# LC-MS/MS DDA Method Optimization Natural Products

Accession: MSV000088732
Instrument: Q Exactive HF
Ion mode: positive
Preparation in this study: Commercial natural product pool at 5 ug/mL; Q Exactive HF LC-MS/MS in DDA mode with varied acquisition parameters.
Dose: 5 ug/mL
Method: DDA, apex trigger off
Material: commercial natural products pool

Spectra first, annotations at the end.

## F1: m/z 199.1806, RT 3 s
peak 199.181 / 22 (precursor)
peak 100.076 / 27 (C5H10NO+ (C6H13N lost))
peak 83.086 / 9 (C6H11+)
peak 74.097 / 100 (C4H12N+)
peak 72.045 / 6 (C3H6NO+)
peak 55.055 / 4
## F2: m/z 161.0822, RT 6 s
peak 161.082 / 98 (precursor)
peak 146.059 / 3
peak 136.051 / 7
peak 134.071 / 21 (C7H8N3+ (HCN lost))
peak 133.065 / 13
peak 121.064 / 26 (C6H7N3+•)
peak 120.056 / 100 (C6H6N3+ (C2H3N lost))
peak 119.061 / 23 (C7H7N2+ (CH2N2 lost))
peak 111.056 / 9
peak 110.060 / 4
peak 108.056 / 8 (C5H6N3+ (C3H3N lost))
peak 107.061 / 7 (C6H7N2+ (C2H2N2 lost))
peak 105.045 / 4
peak 96.045 / 27
peak 95.061 / 22 (C5H7N2+ (C3H2N2 lost))
peak 94.053 / 5
peak 94.040 / 5 (C4H4N3+ (C4H5N lost))
peak 93.045 / 82 (C5H5N2+ (C3H4N2 lost))
peak 92.050 / 10 (C6H6N+ (C2H3N3 lost))
peak 80.050 / 4 (C5H6N+ (C3H3N3 lost))
peak 79.030 / 23 (C4H3N2+ (C4H6N2 lost))
peak 78.035 / 5 (C5H4N+ (C3H5N3 lost))
peak 69.045 / 11 (C3H5N2+ (C5H4N2 lost))
peak 68.050 / 46 (C4H6N+ (C4H3N3 lost))
peak 67.030 / 10 (C3H3N2+ (C5H6N2 lost))
peak 66.034 / 7 (C4H4N+ (C4H5N3 lost))
peak 54.035 / 15 (C3H4N+)
## F3: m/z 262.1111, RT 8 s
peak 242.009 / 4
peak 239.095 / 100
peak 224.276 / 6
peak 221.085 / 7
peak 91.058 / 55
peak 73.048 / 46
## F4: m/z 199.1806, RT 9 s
peak 199.180 / 21 (precursor)
peak 100.076 / 33 (C5H10NO+ (C6H13N lost))
peak 83.086 / 6 (C6H11+)
peak 74.097 / 100 (C4H12N+)
peak 72.045 / 5 (C3H6NO+)
peak 69.070 / 3
## F5: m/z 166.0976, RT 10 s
peak 166.098 / 100 (precursor)
peak 143.968 / 3
peak 125.071 / 59 (C6H9N2O+ (C2H3N lost))
peak 109.844 / 3
## F6: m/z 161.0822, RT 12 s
peak 161.082 / 100 (precursor)
peak 137.059 / 3
peak 136.050 / 6
peak 134.071 / 21 (C7H8N3+ (HCN lost))
peak 133.065 / 16
peak 121.064 / 30 (C6H7N3+•)
peak 120.056 / 92 (C6H6N3+ (C2H3N lost))
peak 119.061 / 22 (C7H7N2+ (CH2N2 lost))
peak 111.056 / 12
peak 110.060 / 3
peak 108.056 / 8 (C5H6N3+ (C3H3N lost))
peak 107.061 / 7 (C6H7N2+ (C2H2N2 lost))
peak 105.045 / 5 (C6H5N2+ (C2H4N2 lost))
peak 96.045 / 28
peak 95.061 / 22 (C5H7N2+ (C3H2N2 lost))
peak 94.053 / 5
peak 94.040 / 5 (C4H4N3+ (C4H5N lost))
peak 93.045 / 84 (C5H5N2+ (C3H4N2 lost))
peak 92.050 / 12 (C6H6N+ (C2H3N3 lost))
peak 81.045 / 3
peak 80.050 / 5 (C5H6N+ (C3H3N3 lost))
peak 79.030 / 20 (C4H3N2+ (C4H6N2 lost))
peak 78.034 / 5 (C5H4N+ (C3H5N3 lost))
peak 69.045 / 11 (C3H5N2+ (C5H4N2 lost))
peak 68.050 / 47 (C4H6N+ (C4H3N3 lost))
peak 67.030 / 12 (C3H3N2+ (C5H6N2 lost))
peak 66.034 / 8 (C4H4N+ (C4H5N3 lost))
peak 54.035 / 12 (C3H4N+)
## F7: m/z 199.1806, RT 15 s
peak 199.181 / 27 (precursor)
peak 100.076 / 31 (C5H10NO+ (C6H13N lost))
peak 83.086 / 6 (C6H11+)
peak 74.097 / 100 (C4H12N+)
peak 72.045 / 6 (C3H6NO+)
peak 55.055 / 4 (C4H7+)
## F8: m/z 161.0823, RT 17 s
peak 161.082 / 100 (precursor)
peak 146.059 / 3
peak 144.056 / 3
peak 136.051 / 7
peak 134.071 / 21 (C7H8N3+ (HCN lost))
peak 133.065 / 12
peak 121.064 / 30 (C6H7N3+•)
peak 120.056 / 91 (C6H6N3+ (C2H3N lost))
peak 119.061 / 19 (C7H7N2+ (CH2N2 lost))
peak 111.056 / 9
peak 108.056 / 6 (C5H6N3+ (C3H3N lost))
peak 107.061 / 6 (C6H7N2+ (C2H2N2 lost))
peak 105.045 / 3
peak 96.045 / 29
peak 95.061 / 21 (C5H7N2+ (C3H2N2 lost))
peak 94.053 / 5
peak 94.041 / 5 (C4H4N3+ (C4H5N lost))
peak 93.045 / 78 (C5H5N2+ (C3H4N2 lost))
peak 92.050 / 10 (C6H6N+ (C2H3N3 lost))
peak 80.050 / 3
peak 79.042 / 3
peak 79.030 / 20 (C4H3N2+ (C4H6N2 lost))
peak 78.034 / 4 (C5H4N+ (C3H5N3 lost))
peak 69.045 / 12 (C3H5N2+ (C5H4N2 lost))
peak 68.050 / 45 (C4H6N+ (C4H3N3 lost))
peak 67.030 / 10 (C3H3N2+ (C5H6N2 lost))
peak 66.034 / 8 (C4H4N+ (C4H5N3 lost))
peak 54.035 / 16 (C3H4N+)
## F9: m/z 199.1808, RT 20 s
peak 199.181 / 22 (precursor)
peak 194.944 / 7
peak 100.076 / 32 (C5H10NO+ (C6H13N lost))
peak 83.086 / 9 (C6H11+)
peak 74.097 / 100 (C4H12N+)
peak 72.045 / 7 (C3H6NO+)
peak 69.071 / 4 (C5H9+)
peak 55.055 / 5 (C4H7+)
## F10: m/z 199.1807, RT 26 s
peak 199.181 / 24 (precursor)
peak 194.943 / 3
peak 100.076 / 26 (C5H10NO+ (C6H13N lost))
peak 83.086 / 8 (C6H11+)
peak 74.097 / 100 (C4H12N+)
peak 72.045 / 6 (C3H6NO+)
peak 69.070 / 4 (C5H9+)
peak 55.055 / 5 (C4H7+)
## F11: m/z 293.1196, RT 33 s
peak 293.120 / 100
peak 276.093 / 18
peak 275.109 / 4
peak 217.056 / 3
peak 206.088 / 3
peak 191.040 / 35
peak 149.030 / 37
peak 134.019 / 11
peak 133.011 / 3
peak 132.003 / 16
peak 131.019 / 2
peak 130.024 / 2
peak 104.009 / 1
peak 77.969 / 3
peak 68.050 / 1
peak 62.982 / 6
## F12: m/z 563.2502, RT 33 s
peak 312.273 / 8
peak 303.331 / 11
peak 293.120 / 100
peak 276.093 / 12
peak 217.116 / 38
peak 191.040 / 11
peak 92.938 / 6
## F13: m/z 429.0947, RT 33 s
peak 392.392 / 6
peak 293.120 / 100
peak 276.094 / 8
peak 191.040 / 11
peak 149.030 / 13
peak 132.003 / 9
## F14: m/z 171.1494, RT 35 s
peak 171.149 / 83 (precursor)
peak 148.977 / 10
peak 89.071 / 100 (C3H9N2O+ (C6H10 lost))
peak 83.086 / 26 (C6H11+ (C3H8N2O lost))
peak 72.045 / 88 (C3H6NO+ (C6H13N lost))
peak 55.055 / 9 (C4H7+)
## F15: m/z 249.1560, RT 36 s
peak 249.156 / 17 (precursor)
peak 232.129 / 6 (C9H18N3O4+ (NH3 lost))
peak 214.119 / 7 (C9H16N3O3+ (H2O + NH3 lost))
peak 171.077 / 4 (C7H11N2O3+ (C2H10N2O lost))
peak 147.077 / 32 (C5H11N2O3+ (piece *CC(=O)NN(C)CC(=O)O))
peak 145.097 / 4 (C6H13N2O2+ (piece *C(=O)CC(N)CC(O)CN))
peak 128.071 / 5 (C6H10NO2+)
peak 105.066 / 37 (C3H9N2O2+)
peak 103.087 / 4 (C4H11N2O+ (piece *C(N)CC(O)CN))
peak 101.071 / 15 (C4H9N2O+)
peak 86.061 / 82 (C4H8NO+)
peak 85.077 / 29 (C4H9N2+)
peak 82.066 / 3
peak 68.050 / 100 (C4H6N+)
peak 59.061 / 6 (C2H7N2+)
## F16: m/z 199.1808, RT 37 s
peak 199.181 / 28 (precursor)
peak 194.943 / 6
peak 100.076 / 29 (C5H10NO+ (C6H13N lost))
peak 83.086 / 7 (C6H11+)
peak 74.097 / 100 (C4H12N+)
peak 72.045 / 6 (C3H6NO+)
peak 69.070 / 3
## F17: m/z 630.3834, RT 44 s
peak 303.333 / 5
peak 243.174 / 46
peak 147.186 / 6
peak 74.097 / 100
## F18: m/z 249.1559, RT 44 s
peak 249.156 / 15 (precursor)
peak 232.129 / 7 (C9H18N3O4+ (NH3 lost))
peak 214.118 / 5 (C9H16N3O3+ (H2O + NH3 lost))
peak 197.092 / 3
peak 188.926 / 17
peak 170.915 / 5
peak 147.077 / 33 (C5H11N2O3+ (piece *CC(=O)NN(C)CC(=O)O))
peak 145.097 / 3 (C6H13N2O2+ (piece *C(=O)CC(N)CC(O)CN))
peak 128.071 / 5 (C6H10NO2+)
peak 105.066 / 33 (C3H9N2O2+)
peak 103.087 / 3 (C4H11N2O+ (piece *C(N)CC(O)CN))
peak 101.071 / 16 (C4H9N2O+)
peak 86.061 / 72 (C4H8NO+)
peak 85.077 / 29 (C4H9N2+)
peak 68.050 / 100 (C4H6N+)
peak 59.061 / 6 (C2H7N2+)

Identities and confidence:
F1 (199.1806): Likely formula C11H22N2O ([M+H]+, ion C11H23N2O+). Class: Organic carbonic acids and derivatives.
Candidates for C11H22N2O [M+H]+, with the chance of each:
  3-cyclohexyl-1,1-diethylurea, CCN(CC)C(=O)NC1CCCCC1: 0.20
  none of these: 0.80
F2 (161.0822): Ion formula C8H9N4+; adduct and structure open.
F3 (262.1111): No confident match or formula.
F4 (199.1806): Likely formula C11H22N2O ([M+H]+, ion C11H23N2O+). Class: Organic carbonic acids and derivatives.
Candidates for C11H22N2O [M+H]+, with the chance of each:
  3-cyclohexyl-1,1-diethylurea, CCN(CC)C(=O)NC1CCCCC1: 0.20
  none of these: 0.80
F5 (166.0976): Ion formula C8H12N3O+; adduct and structure open.
F6 (161.0822): Ion formula C8H9N4+; adduct and structure open.
F7 (199.1806): Likely formula C11H22N2O ([M+H]+, ion C11H23N2O+). Class: Organic carbonic acids and derivatives.
Candidates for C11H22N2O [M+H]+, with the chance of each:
  3-cyclohexyl-1,1-diethylurea, CCN(CC)C(=O)NC1CCCCC1: 0.20
  none of these: 0.80
F8 (161.0823): Ion formula C8H9N4+; adduct and structure open.
F9 (199.1808): Likely formula C11H22N2O ([M+H]+, ion C11H23N2O+). Class: Organic carbonic acids and derivatives.
Candidates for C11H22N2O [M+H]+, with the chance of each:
  3-cyclohexyl-1,1-diethylurea, CCN(CC)C(=O)NC1CCCCC1: 0.20
  none of these: 0.80
F10 (199.1807): Likely formula C11H22N2O ([M+H]+, ion C11H23N2O+). Class: Organic carbonic acids and derivatives.
Candidates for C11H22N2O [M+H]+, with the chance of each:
  3-cyclohexyl-1,1-diethylurea, CCN(CC)C(=O)NC1CCCCC1: 0.20
  none of these: 0.80
F11 (293.1196): No annotation.
F12 (563.2502): Unknown.
F13 (429.0947): Not annotated.
F14 (171.1494): Likely formula C9H18N2O ([M+H]+, ion C9H19N2O+).
Candidates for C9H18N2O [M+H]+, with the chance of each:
  3-Cyclohexyl-1,1-dimethylurea, CN(C)C(=O)NC1CCCCC1: 0.14
  none of these: 0.86
F15 (249.1560): [M+H]+, C9H20N4O4, C(=O)(CC(N)CC(O)CN)NN(C)CC(=O)O, Negamycin [level 2]. Class: Carboxylic acids and derivatives.
F16 (199.1808): Likely formula C11H22N2O ([M+H]+, ion C11H23N2O+). Class: Organic carbonic acids and derivatives.
Candidates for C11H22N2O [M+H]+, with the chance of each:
  3-cyclohexyl-1,1-diethylurea, CCN(CC)C(=O)NC1CCCCC1: 0.20
  none of these: 0.80
F17 (630.3834): Unknown.
F18 (249.1559): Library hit: Negamycin; C9H20N4O4; [M+H]+; CN(CC(=O)O)NC(=O)CC(N)CC(O)CN. Belongs to Organic acids and derivatives / Carboxylic acids and derivatives.
